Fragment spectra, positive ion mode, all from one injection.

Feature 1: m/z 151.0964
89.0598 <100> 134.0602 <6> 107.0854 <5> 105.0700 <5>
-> Ion C6H15O4+, likely [M+H]+ of C6H14O4; structure open. Likely class: Organooxygen compounds. Estimated probability 0.98. Retention 0.9 min.
Structure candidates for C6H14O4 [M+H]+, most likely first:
Triethylene glycol, OCCOCCOCCO: 0.61
none of these: 0.39
Assigned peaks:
89.0598: C4H9O2+

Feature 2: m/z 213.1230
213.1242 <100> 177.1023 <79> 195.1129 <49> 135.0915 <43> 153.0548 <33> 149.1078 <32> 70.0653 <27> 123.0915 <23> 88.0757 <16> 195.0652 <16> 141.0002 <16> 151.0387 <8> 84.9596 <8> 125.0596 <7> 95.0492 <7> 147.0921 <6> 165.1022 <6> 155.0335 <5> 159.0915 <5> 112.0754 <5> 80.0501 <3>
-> Composition C10H17N2O3+; not identified further. Likely class: Diazines. Estimated probability 1.00. Retention 0.9 min.
Assigned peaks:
70.0653: C4H8N+
80.0501: C5H6N+
88.0757: C4H10NO+
95.0492: C6H7O+
112.0754: C6H10NO+
123.0915: C7H11N2+
125.0596: C7H9O2+
135.0915: C8H11N2+
147.0921: C9H11N2+
149.1078: C9H13N2+
153.0548: C8H9O3+
159.0915: C10H11N2+
165.1022: C9H13N2O+
177.1023: C10H13N2O+
195.1129: C10H15N2O2+
213.1242: C10H17N2O3+ precursor

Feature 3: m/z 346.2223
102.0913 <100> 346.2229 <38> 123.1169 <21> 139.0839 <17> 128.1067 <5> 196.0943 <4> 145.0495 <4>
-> Ion C17H32NO6+, likely [M+H]+ of C17H31NO6; structure open. Estimated probability 0.97. Retention 1.0 min.
Structure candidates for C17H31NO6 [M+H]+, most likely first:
CC1(C)CC(OC(=O)CCC(=O)OCCO)CC(C)(C)N1CCO (in silico): 0.16
CC1(C)CC(OCCOC(=O)CCC(=O)O)CC(C)(C)N1CCO (in silico): 0.05
none of these: 0.79
Assigned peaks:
102.0913: C5H12NO+
123.1169: C9H15+
128.1067: C7H14NO+
145.0495: C6H9O4+
346.2229: C17H32NO6+ precursor

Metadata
Organism or sample type: Homo sapiens
Instrument: Q Exactive
Study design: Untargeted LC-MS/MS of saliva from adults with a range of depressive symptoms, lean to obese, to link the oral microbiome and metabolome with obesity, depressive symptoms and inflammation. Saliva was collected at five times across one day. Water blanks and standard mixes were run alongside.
Extract: 80% methanol
Time: 10:00 h
Material: saliva
Study: SEED - Saliva Dataset
Accession: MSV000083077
